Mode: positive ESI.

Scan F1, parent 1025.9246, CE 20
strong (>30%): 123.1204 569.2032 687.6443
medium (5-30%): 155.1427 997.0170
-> No annotation. RT = 10.5 min

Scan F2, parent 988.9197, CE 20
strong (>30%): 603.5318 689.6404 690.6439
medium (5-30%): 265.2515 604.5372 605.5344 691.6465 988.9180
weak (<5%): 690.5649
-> The ion is C63H122NO6+. Likely class: Glycerolipids. Confidence 1.00. RT = 11.2 min.
Annotated peaks: 988.9180 = precursor | 690.6439 = C44H84NO4+ | 689.6404 = C45H85O4+ | 603.5318 = C39H71O4+ | 265.2515 = C18H33O+

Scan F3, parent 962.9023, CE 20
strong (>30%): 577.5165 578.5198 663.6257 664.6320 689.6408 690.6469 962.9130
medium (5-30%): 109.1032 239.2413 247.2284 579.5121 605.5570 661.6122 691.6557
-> Level 3: TG 58:1 | C61H116O6 | [M+NH4]+. RT = 11.2 min.
Annotated peaks: 962.9130 = precursor | 691.6557 = C45H87O4+ | 689.6408 = C45H85O4+ | 663.6257 = C43H83O4+ | 661.6122 = C43H81O4+ | 577.5165 = C37H69O4+

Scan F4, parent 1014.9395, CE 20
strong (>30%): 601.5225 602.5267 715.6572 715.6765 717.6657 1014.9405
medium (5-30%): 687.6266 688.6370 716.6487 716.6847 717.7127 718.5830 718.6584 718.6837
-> The ion is C65H124NO6+. Likely class: Glycerolipids. Confidence 0.99. RT = 11.4 min.
Annotated peaks: 1014.9405 = precursor | 717.7127 = C48H93O3+ | 717.6657 = C46H87NO4+• | 715.6765 = C44H91O6+ | 715.6572 = C47H87O4+ | 688.6370 = C45H84O4+• | 687.6266 = C45H83O4+ | 601.5225 = C39H69O4+

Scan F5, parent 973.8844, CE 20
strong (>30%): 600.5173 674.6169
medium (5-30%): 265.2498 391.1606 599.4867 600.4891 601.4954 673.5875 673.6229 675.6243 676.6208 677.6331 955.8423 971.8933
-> The ion is C61H117N2O6+. This ion alone may not settle the call. Confidence 0.91. RT = 10.2 min.
Annotated peaks: 676.6208 = C43H82NO4+ | 673.6229 = C43H81N2O3+ | 673.5875 = C42H77N2O4+ | 600.5173 = C35H70NO6+

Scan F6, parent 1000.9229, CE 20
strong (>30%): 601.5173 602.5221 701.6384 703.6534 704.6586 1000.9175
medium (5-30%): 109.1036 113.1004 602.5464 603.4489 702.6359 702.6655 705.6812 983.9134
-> Precursor ion composition C64H122NO6+; no structure assigned. RT = 11.1 min.
Annotated peaks: 1000.9175 = precursor | 704.6586 = C45H86NO4+ | 702.6359 = C45H84NO4+ | 601.5173 = C39H69O4+

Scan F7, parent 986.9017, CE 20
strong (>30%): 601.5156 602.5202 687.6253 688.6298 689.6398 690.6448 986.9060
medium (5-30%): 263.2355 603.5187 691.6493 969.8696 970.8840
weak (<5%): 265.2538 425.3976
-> Level 3: TG 60:3 | C63H116O6 | [M+NH4]+. RT = 10.9 min.
Annotated peaks: 986.9060 = precursor | 970.8840 = C62H116NO6+ (CH4 lost) | 687.6253 = C45H83O4+ | 603.5187 = C38H69NO4+• | 601.5156 = C39H69O4+ | 263.2355 = C18H31O+

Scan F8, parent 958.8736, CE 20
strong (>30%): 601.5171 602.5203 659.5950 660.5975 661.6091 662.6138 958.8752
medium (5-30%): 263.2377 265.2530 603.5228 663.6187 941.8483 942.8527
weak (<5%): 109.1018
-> Level 3: TG 58:3 | C61H112O6 | [M+NH4]+. Sum composition; the individual chains are not resolved. RT = 10.3 min.
Annotated peaks: 958.8752 = precursor | 942.8527 = C60H112NO6+ (CH4 lost) | 941.8483 = C61H113O6+ (NH3 lost) | 661.6091 = C43H81O4+ | 659.5950 = C43H79O4+ | 601.5171 = C39H69O4+ | 265.2530 = C18H33O+ | 263.2377 = C18H31O+

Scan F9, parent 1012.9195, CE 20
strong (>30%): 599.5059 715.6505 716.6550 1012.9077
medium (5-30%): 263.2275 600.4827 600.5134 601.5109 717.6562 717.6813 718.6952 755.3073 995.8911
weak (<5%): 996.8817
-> The ion is C65H122NO6+. Likely class: Glycerolipids. Confidence 1.00. RT = 11.0 min.
Annotated peaks: 716.6550 = C46H86NO4+ | 715.6505 = C46H85NO4+• | 600.5134 = C39H68O4+• | 599.5059 = C39H67O4+

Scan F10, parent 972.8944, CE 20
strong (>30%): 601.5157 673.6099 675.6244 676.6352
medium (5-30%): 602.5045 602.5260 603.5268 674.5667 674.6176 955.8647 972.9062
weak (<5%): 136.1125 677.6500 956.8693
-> Level 3: TG 59:3 | C62H114O6 | [M+NH4]+. RT = 10.6 min.
Annotated peaks: 972.9062 = precursor | 955.8647 = C62H115O6+ (NH3 lost) | 675.6244 = C44H83O4+ | 674.6176 = C44H82O4+• | 673.6099 = C44H81O4+ | 602.5260 = C39H70O4+• | 601.5157 = C39H69O4+

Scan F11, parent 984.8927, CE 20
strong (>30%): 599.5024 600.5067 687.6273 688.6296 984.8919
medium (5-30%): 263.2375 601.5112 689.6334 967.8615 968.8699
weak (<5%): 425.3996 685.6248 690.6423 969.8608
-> The ion is C63H118NO6+. Likely class: Glycerolipids. Confidence 1.00. RT = 10.5 min.
Annotated peaks: 984.8919 = precursor | 968.8699 = C62H114NO6+ (CH4 lost) | 690.6423 = C44H84NO4+ | 687.6273 = C45H83O4+ | 599.5024 = C39H67O4+ | 263.2375 = C18H31O+

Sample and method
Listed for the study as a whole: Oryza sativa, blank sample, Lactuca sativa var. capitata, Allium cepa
MS platform: Waters Xevo G2 Q-Tof
This injection: tissue: seed; organism: Fagopyrum esculentum; cultivar: Shinsyu oosoba
Title: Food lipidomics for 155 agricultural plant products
